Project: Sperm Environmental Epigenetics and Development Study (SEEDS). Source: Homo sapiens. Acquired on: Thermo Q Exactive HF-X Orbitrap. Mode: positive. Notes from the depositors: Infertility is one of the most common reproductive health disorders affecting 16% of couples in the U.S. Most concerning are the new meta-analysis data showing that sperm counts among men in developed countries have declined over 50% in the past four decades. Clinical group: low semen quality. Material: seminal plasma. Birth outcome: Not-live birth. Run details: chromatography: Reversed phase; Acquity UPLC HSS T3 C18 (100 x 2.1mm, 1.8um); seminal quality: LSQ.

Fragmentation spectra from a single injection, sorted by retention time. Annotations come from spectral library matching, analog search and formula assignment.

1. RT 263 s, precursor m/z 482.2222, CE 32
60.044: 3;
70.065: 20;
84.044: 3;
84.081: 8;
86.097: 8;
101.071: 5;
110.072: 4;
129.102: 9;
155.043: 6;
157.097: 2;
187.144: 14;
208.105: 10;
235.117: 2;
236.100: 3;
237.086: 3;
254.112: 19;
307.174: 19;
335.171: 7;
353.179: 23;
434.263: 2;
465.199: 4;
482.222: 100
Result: Ion C19H33N5NaO8+, likely [M+Na]+ of C19H33N5O8; structure open.
Peak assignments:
  60.044 = C2H6NO+
  70.065 = C4H8N+
  84.044 = C4H6NO+
  84.081 = C5H10N+
  86.097 = C5H12N+
  101.071 = C4H9N2O+
  110.072 = C5H8N3+
  129.102 = C6H13N2O+
  155.043 = C4H8N2NaO3+
  157.097 = C7H13N2O2+
  187.144 = C9H19N2O2+
  235.117 = C9H16N4NaO2+
  236.100 = C6H14N5O5+
  237.086 = C9H11N5O3+•
  254.112 = C9H17N3NaO4+
  307.174 = C13H24N4NaO3+ (loss of C6H9NO5)
  335.171 = C15H27O8+ (loss of C4H6N5Na)
  353.179 = C14H26N4NaO5+ (loss of C5H7NO3)
  482.222 = C19H33N5NaO8+ (precursor)
Candidates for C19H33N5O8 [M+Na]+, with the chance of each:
  CC(C)C(NC(=O)C(N)CC(N)=O)C(=O)NC(C(=O)NC(CCC(=O)O)C(=O)O)C(C)C (in silico): 18%
  not listed: 82%

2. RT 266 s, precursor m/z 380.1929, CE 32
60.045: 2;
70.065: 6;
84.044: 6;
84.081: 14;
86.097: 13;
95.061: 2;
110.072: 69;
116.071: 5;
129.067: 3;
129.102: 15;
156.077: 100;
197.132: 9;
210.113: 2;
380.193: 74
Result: Ion formula probably C17H26N5O5+.
Peak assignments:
  70.065 = C4H8N+
  84.044 = C4H6NO+
  84.081 = C5H10N+
  86.097 = C5H12N+
  110.072 = C5H8N3+
  116.071 = C5H10NO2+
  129.102 = C6H13N2O+
  156.077 = C6H10N3O2+
  380.193 = C17H26N5O5+ (precursor)

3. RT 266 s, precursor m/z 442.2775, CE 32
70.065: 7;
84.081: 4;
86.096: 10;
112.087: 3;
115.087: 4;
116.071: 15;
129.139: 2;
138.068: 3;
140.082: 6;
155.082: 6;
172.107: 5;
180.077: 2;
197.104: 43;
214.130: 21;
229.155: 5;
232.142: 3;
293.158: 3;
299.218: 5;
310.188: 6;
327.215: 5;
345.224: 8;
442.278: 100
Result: Ion C19H36N7O5+, likely [M+H]+ of C19H35N7O5; structure open.
Peak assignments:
  70.065 = C4H8N+
  84.081 = C5H10N+
  86.096 = C5H12N+
  112.087 = C5H10N3+
  115.087 = C5H11N2O+
  116.071 = C5H10NO2+
  129.139 = C7H17N2+
  140.082 = C6H10N3O+
  155.082 = C7H11N2O2+
  172.107 = C7H14N3O2+
  180.077 = C8H10N3O2+
  197.104 = C8H13N4O2+
  214.130 = C8H16N5O2+
  229.155 = C11H21N2O3+
  299.218 = C13H27N6O2+ (loss of C6H9NO3)
  310.188 = C14H24N5O3+ (loss of C5H12N2O2)
  327.215 = C14H27N6O3+ (loss of C5H9NO2)
  345.224 = C14H29N6O4+ (loss of C5H7NO)
  442.278 = C19H36N7O5+ (precursor)

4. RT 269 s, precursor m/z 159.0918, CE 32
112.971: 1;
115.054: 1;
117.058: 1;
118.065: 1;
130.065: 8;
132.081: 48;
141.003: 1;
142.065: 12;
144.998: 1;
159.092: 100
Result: Composition C10H11N2+; not identified further.
Peak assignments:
  130.065 = C9H8N+ (loss of CH3N)
  132.081 = C9H10N+ (loss of HCN)
  142.065 = C10H8N+ (loss of NH3)
  159.092 = C10H11N2+ (precursor)

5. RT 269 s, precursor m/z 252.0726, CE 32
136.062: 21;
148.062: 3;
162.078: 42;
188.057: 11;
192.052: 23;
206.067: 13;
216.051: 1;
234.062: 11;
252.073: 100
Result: Composition C9H10N5O4+; not identified further. Likely class: Carboxylic acids and derivatives.
Peak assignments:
  136.062 = C5H6N5+ (loss of C4H4O4)
  148.062 = C6H6N5+ (loss of C3H4O4)
  162.078 = C7H8N5+ (loss of C2H2O4)
  188.057 = C8H6N5O+ (loss of CH2O2 + H2O)
  192.052 = C7H6N5O2+ (loss of C2H4O2)
  206.067 = C8H8N5O2+ (loss of CH2O2)
  234.062 = C9H8N5O3+ (loss of H2O)
  252.073 = C9H10N5O4+ (precursor)

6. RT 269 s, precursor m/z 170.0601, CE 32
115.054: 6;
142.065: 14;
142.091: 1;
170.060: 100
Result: Composition C11H8NO+; not identified further.
Peak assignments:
  115.054 = C9H7+ (loss of C2HNO)
  142.065 = C10H8N+ (loss of CO)
  170.060 = C11H8NO+ (precursor)
Candidates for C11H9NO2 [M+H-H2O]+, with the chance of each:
  3-amino-2-naphthoic acid, Nc1cc2ccccc2cc1C(=O)O: 26%
  Indoleacrylic acid, O=C(O)C=Cc1c[nH]c2ccccc12: 7%
  not listed: 67%

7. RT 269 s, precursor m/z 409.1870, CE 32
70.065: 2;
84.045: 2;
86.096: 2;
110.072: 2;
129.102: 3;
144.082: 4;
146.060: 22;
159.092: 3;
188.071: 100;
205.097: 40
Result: Composition C22H25N4O4+; not identified further. Likely class: Indoles and derivatives.
Peak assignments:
  146.060 = C9H8NO+
  188.071 = C11H10NO2+
  205.097 = C11H13N2O2+
Candidates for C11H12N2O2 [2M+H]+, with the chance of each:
  Tryptophan, NC(Cc1c[nH]c2ccccc12)C(=O)O: 30%
  not listed: 70%

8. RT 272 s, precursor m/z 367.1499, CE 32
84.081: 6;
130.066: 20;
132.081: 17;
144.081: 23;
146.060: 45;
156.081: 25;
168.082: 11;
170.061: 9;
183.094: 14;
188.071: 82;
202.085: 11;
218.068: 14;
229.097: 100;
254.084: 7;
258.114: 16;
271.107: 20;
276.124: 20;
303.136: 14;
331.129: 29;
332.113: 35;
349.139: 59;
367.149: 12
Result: Tentative: 1-beta-D-Glucopyranosyl-L-tryptophan (C17H22N2O7, [M+H]+), NC(Cc1cn(C2OC(CO)C(O)C(O)C2O)c2ccccc12)C(=O)O, or a close isomer. Class: Nucleoside and nucleotide analogues.
Peak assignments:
  130.066 = C9H8N+
  132.081 = C9H10N+
  144.081 = C10H10N+
  146.060 = C9H8NO+
  156.081 = C11H10N+
  168.082 = C12H10N+ (loss of C5H13NO7)
  170.061 = C11H8NO+ (loss of C6H15NO6)
  188.071 = C11H10NO2+ (loss of C6H13NO5)
  218.068 = C11H10N2O3+•
  229.097 = C13H13N2O2+ (loss of C4H10O5)
  276.124 = C15H18NO4+ (loss of C2H5NO3)
  332.113 = C17H18NO6+ (loss of H2O + NH3)
  367.149 = C17H23N2O7+ (precursor)

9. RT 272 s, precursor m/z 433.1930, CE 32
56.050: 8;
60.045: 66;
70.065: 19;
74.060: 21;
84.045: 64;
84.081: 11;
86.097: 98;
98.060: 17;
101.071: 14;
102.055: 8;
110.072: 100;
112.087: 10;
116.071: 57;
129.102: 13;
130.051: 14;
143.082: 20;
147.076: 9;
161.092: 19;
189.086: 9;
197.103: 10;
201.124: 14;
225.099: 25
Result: Ion C17H29N4O9+, likely [M+H]+ of C17H28N4O9; structure open. Likely class: Polypeptides.
Peak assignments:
  56.050 = C3H6N+
  60.045 = C2H6NO+
  70.065 = C4H8N+
  74.060 = C3H8NO+
  84.045 = C4H6NO+
  84.081 = C5H10N+
  86.097 = C5H12N+
  98.060 = C5H8NO+
  101.071 = C4H9N2O+
  102.055 = C4H8NO2+
  110.072 = C5H8N3+
  112.087 = C5H10N3+
  116.071 = C5H10NO2+
  129.102 = C6H13N2O+
  143.082 = C6H11N2O2+
  147.076 = C5H11N2O3+
  161.092 = C6H13N2O3+
  201.124 = C9H17N2O3+
  225.099 = C9H13N4O3+

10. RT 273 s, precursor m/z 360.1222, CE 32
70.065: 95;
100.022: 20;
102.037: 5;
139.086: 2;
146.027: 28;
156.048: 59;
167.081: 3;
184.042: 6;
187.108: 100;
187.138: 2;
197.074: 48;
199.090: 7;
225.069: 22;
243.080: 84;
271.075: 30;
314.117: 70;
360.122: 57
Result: Ion C14H22N3O6S+, likely [M+H]+ of C14H21N3O6S; structure open.
Peak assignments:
  70.065 = C4H8N+
  100.022 = C4H6NS+
  102.037 = C4H8NS+
  146.027 = C5H8NO2S+
  156.048 = C7H10NOS+
  184.042 = C8H10NO2S+ (loss of C6H12N2O4)
  187.108 = C8H15N2O3+ (loss of C6H7NO3S)
  197.074 = C9H13N2OS+ (loss of C5H9NO5)
  199.090 = C9H15N2OS+ (loss of C5H7NO5)
  225.069 = C10H13N2O2S+ (loss of C4H9NO4)
  243.080 = C10H15N2O3S+ (loss of C4H7NO3)
  271.075 = C11H15N2O4S+ (loss of C3H7NO2)
  314.117 = C13H20N3O4S+ (loss of CH2O2)
  360.122 = C14H22N3O6S+ (precursor)

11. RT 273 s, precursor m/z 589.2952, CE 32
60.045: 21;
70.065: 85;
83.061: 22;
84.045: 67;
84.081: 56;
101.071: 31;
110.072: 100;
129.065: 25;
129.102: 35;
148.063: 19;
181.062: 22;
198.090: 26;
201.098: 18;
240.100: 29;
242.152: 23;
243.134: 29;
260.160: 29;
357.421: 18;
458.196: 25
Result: Ion C23H41N8O10+, likely [M+H]+ of C23H40N8O10; structure open.
Peak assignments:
  60.045 = C2H6NO+
  70.065 = C4H8N+
  83.061 = C4H7N2+
  84.045 = C4H6NO+
  84.081 = C5H10N+
  101.071 = C4H9N2O+
  110.072 = C5H8N3+
  129.065 = C5H9N2O2+
  129.102 = C6H13N2O+
  148.063 = C8H8N2O+•
  198.090 = C11H10N4+•
  201.098 = C7H13N4O3+
  240.100 = C11H10N7+
  243.134 = C11H19N2O4+

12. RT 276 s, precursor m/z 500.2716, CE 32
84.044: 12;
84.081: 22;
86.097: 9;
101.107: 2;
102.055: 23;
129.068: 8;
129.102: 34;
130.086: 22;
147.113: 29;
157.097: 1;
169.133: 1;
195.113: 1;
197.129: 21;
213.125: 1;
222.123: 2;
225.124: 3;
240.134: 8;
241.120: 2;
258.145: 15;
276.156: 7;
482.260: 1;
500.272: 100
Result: Ion C22H38N5O8+, likely [M+H]+ of C22H37N5O8; structure open. Likely class: Polypeptides.
Peak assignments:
  84.044 = C4H6NO+
  84.081 = C5H10N+
  86.097 = C5H12N+
  101.107 = C5H13N2+
  102.055 = C4H8NO2+
  129.102 = C6H13N2O+
  130.086 = C6H12NO2+
  147.113 = C6H15N2O2+
  157.097 = C7H13N2O2+
  197.129 = C10H17N2O2+
  225.124 = C11H17N2O3+
  240.134 = C11H18N3O3+
  258.145 = C11H20N3O4+
  276.156 = C11H22N3O5+
  500.272 = C22H38N5O8+ (precursor)

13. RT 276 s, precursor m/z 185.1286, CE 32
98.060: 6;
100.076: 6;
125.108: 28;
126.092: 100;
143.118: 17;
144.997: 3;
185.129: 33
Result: Composition C9H17N2O2+; not identified further. Likely class: Pyrrolidines.
Peak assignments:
  98.060 = C5H8NO+ (loss of C4H9NO)
  100.076 = C5H10NO+ (loss of C4H7NO)
  125.108 = C7H13N2+ (loss of C2H4O2)
  126.092 = C7H12NO+ (loss of C2H5NO)
  143.118 = C7H15N2O+ (loss of C2H2O)
  185.129 = C9H17N2O2+ (precursor)

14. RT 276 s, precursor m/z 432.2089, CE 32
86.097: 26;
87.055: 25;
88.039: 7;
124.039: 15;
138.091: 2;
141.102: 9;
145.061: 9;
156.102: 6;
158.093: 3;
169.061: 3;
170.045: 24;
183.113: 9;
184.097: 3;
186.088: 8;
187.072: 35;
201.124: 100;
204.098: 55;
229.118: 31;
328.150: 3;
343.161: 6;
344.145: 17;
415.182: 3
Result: Ion C17H30N5O8+, likely [M+H]+ of C17H29N5O8; structure open. Likely class: Polypeptides.
Peak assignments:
  86.097 = C5H12N+
  87.055 = C3H7N2O+
  88.039 = C3H6NO2+
  124.039 = C6H6NO2+
  141.102 = C7H13N2O+
  145.061 = C5H9N2O3+
  156.102 = C8H14NO2+
  170.045 = C7H8NO4+
  183.113 = C9H15N2O2+
  186.088 = C7H12N3O3+
  187.072 = C7H11N2O4+
  201.124 = C9H17N2O3+
  204.098 = C7H14N3O4+
  229.118 = C10H17N2O4+
  343.161 = C14H23N4O6+ (loss of C3H7NO2)
  344.145 = C14H22N3O7+ (loss of C3H8N2O)

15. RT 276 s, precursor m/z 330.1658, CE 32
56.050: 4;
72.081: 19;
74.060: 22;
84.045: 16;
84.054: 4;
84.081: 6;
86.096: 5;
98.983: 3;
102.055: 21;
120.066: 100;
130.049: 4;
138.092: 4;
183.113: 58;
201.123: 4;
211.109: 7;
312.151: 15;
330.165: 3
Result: Composition C14H24N3O6+; not identified further.
Peak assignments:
  72.081 = C4H10N+
  74.060 = C3H8NO+
  84.045 = C4H6NO+
  84.081 = C5H10N+
  86.096 = C5H12N+
  102.055 = C4H8NO2+
  120.066 = C4H10NO3+
  130.049 = C5H8NO3+
  138.092 = C8H12NO+ (loss of C6H12N2O5)
  183.113 = C9H15N2O2+ (loss of C5H9NO4)
  201.123 = C9H17N2O3+ (loss of C5H7NO3)
  330.165 = C14H24N3O6+ (precursor)

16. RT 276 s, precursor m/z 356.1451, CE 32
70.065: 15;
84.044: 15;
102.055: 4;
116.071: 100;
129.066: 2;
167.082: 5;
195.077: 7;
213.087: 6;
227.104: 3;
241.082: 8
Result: Ion C15H22N3O7+, likely [M+H]+ of C15H21N3O7; structure open.
Peak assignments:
  70.065 = C4H8N+
  84.044 = C4H6NO+
  116.071 = C5H10NO2+
  167.082 = C8H11N2O2+ (loss of C7H11NO5)
  195.077 = C9H11N2O3+ (loss of C6H11NO4)
  213.087 = C9H13N2O4+ (loss of C6H9NO3)
  241.082 = C10H13N2O5+ (loss of C5H9NO2)
Candidates, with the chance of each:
  Glu-Glu-Pro, NC(CCC(=O)O)C(=O)NC(CCC(=O)O)C(=O)N1CCCC1C(=O)O as [M+H-H2O]+: 18%
  O=C(O)CCC(NC(=O)C1CCC(=O)N1)C(=O)N1CCCC1C(=O)O as [M+H]+ (in silico): 13%
  not listed: 69%

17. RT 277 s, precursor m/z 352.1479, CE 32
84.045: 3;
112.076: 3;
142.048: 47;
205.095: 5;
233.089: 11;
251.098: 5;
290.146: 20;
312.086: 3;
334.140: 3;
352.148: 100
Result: Ion C14H23N3NaO6+, likely [M+Na]+ of C14H23N3O6; structure open.
Peak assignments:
  84.045 = C4H6NO+
  112.076 = C6H10NO+
  142.048 = C4H9NNaO3+
  205.095 = C9H14N2NaO2+ (loss of C5H9NO4)
  233.089 = C10H14N2NaO3+ (loss of C4H9NO3)
  352.148 = C14H23N3NaO6+ (precursor)

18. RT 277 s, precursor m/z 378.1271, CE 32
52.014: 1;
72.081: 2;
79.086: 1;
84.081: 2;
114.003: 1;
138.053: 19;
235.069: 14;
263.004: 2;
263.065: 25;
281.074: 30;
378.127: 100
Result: Ion C15H21N3NaO7+, likely [M+Na]+ of C15H21N3O7; structure open.
Peak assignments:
  72.081 = C4H10N+
  84.081 = C5H10N+
  138.053 = C5H9NNaO2+
  235.069 = C9H12N2NaO4+ (loss of C6H9NO3)
  263.065 = C10H12N2NaO5+ (loss of C5H9NO2)
  281.074 = C10H14N2NaO6+ (loss of C5H7NO)
  378.127 = C15H21N3NaO7+ (precursor)
Candidates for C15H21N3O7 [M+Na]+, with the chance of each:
  O=C(O)CCC(NC(=O)C1CCC(=O)N1)C(=O)N1CCCC1C(=O)O (in silico): 20%
  not listed: 80%

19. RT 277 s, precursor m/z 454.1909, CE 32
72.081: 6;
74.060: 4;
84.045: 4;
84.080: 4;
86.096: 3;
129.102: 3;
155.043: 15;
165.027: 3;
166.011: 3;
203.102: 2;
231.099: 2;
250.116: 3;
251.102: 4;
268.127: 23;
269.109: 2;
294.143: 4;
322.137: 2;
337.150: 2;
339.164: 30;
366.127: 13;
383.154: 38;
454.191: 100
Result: Ion C17H29N5NaO8+, likely [M+Na]+ of C17H29N5O8; structure open.
Peak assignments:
  72.081 = C4H10N+
  74.060 = C3H8NO+
  84.045 = C4H6NO+
  84.080 = C5H10N+
  86.096 = C5H12N+
  129.102 = C6H13N2O+
  155.043 = C4H8N2NaO3+
  165.027 = C5H6N2NaO3+
  166.011 = C5H5NNaO4+
  231.099 = C12H16NaO3+
  250.116 = C10H17N3NaO3+
  251.102 = C10H13N5O3+•
  268.127 = C10H19N3NaO4+ (loss of C7H10N2O4)
  269.109 = C7H17N4O7+ (loss of C10H12NNaO)
  294.143 = C12H21N3NaO4+ (loss of C5H8N2O4)
  322.137 = C10H20N5O7+ (loss of C7H9NaO)
  339.164 = C13H24N4NaO5+ (loss of C4H5NO3)
  366.127 = C14H21N3NaO7+ (loss of C3H8N2O)
  383.154 = C14H24N4NaO7+ (loss of C3H5NO)
  454.191 = C17H29N5NaO8+ (precursor)

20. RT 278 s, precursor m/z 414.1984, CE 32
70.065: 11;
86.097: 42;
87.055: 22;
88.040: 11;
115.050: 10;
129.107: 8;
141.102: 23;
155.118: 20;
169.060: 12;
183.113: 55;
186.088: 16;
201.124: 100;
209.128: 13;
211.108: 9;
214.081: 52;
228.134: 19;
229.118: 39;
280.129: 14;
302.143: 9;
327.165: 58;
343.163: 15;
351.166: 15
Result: Composition C17H28N5O7+; not identified further. Likely class: Polypeptides.
Peak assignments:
  70.065 = C4H8N+
  86.097 = C5H12N+
  87.055 = C3H7N2O+
  88.040 = C3H6NO2+
  115.050 = C4H7N2O2+
  141.102 = C7H13N2O+
  155.118 = C8H15N2O+
  169.060 = C7H9N2O3+
  183.113 = C9H15N2O2+
  186.088 = C7H12N3O3+
  201.124 = C9H17N2O3+
  209.128 = C11H17N2O2+
  211.108 = C10H15N2O3+
  228.134 = C10H18N3O3+ (loss of C7H10N2O4)
  229.118 = C10H17N2O4+ (loss of C7H11N3O3)
  280.129 = C13H18N3O4+ (loss of C4H10N2O3)
  343.163 = C14H23N4O6+ (loss of C3H5NO)
  351.166 = C16H23N4O5+ (loss of CH5NO2)

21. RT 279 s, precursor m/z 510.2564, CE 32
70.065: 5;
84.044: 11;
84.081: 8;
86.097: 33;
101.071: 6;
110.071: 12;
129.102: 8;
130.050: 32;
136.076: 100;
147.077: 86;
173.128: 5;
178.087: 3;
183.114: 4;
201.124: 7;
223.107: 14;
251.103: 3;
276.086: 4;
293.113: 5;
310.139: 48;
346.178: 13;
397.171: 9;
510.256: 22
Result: Ion C23H36N5O8+, likely [M+H]+ of C23H35N5O8; structure open. Likely class: Polypeptides.
Peak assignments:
  70.065 = C4H8N+
  84.044 = C4H6NO+
  84.081 = C5H10N+
  86.097 = C5H12N+
  101.071 = C4H9N2O+
  110.071 = C5H8N3+
  129.102 = C6H13N2O+
  130.050 = C5H8NO3+
  136.076 = C8H10NO+
  147.077 = C5H11N2O3+
  173.128 = C8H17N2O2+
  201.124 = C9H17N2O3+
  223.107 = C11H15N2O3+
  293.113 = C14H17N2O5+
  310.139 = C14H20N3O5+
  397.171 = C17H25N4O7+ (loss of C6H11NO)
  510.256 = C23H36N5O8+ (precursor)
Candidates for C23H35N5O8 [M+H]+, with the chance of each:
  CCC(C)C(N)C(=O)NC(CO)C(=O)NC(Cc1ccc(O)cc1)C(=O)NC(CCC(N)=O)C(=O)O (in silico): 13%
  not listed: 87%

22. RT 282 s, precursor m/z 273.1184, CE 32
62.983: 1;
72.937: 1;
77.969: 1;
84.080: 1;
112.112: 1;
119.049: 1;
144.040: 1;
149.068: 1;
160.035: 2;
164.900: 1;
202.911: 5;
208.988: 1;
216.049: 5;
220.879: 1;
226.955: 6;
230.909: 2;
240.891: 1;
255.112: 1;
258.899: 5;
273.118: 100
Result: No confident match or formula.

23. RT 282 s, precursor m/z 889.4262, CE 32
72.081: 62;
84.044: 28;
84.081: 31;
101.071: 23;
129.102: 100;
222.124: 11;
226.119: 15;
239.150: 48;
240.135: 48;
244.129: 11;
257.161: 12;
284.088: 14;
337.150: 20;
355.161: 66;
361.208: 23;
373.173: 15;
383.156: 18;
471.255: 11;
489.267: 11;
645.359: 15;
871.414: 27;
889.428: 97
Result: Ion C36H61N10O16+, likely [M+H]+ of C36H60N10O16; structure open. Likely class: Carboxylic acids and derivatives.
Peak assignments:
  72.081 = C4H10N+
  84.044 = C4H6NO+
  84.081 = C5H10N+
  101.071 = C4H9N2O+
  129.102 = C6H13N2O+
  222.124 = C11H16N3O2+
  226.119 = C10H16N3O3+
  239.150 = C11H19N4O2+
  240.135 = C11H18N3O3+
  244.129 = C10H18N3O4+
  257.161 = C11H21N4O3+
  284.088 = C11H14N3O6+
  337.150 = C14H25O9+
  361.208 = C15H29N4O6+
  871.414 = C36H59N10O15+ (loss of H2O)
  889.428 = C36H61N10O16+ (precursor)

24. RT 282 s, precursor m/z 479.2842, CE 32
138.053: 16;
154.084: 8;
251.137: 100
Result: Composition C22H40N4NaO6+; not identified further. Likely class: Carboxylic acids and derivatives.
Peak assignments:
  138.053 = C5H9NNaO2+
  154.084 = C6H13NNaO2+
  251.137 = C11H20N2NaO3+

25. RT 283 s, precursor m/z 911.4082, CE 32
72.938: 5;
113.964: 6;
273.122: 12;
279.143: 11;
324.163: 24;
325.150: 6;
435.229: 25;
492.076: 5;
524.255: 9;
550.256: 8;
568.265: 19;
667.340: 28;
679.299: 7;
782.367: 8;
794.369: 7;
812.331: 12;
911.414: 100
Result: Ion C36H60N10NaO16+, likely [M+Na]+ of C36H60N10O16; structure open. Likely class: Carboxylic acids and derivatives. Another ion of the same compound would help confirm this.
Peak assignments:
  324.163 = C9H22N7O6+
  782.367 = C31H53N9NaO13+ (loss of C5H7NO3)
  794.369 = C34H52N9O13+ (loss of C2H8NNaO3)
  911.414 = C36H60N10NaO16+ (precursor)
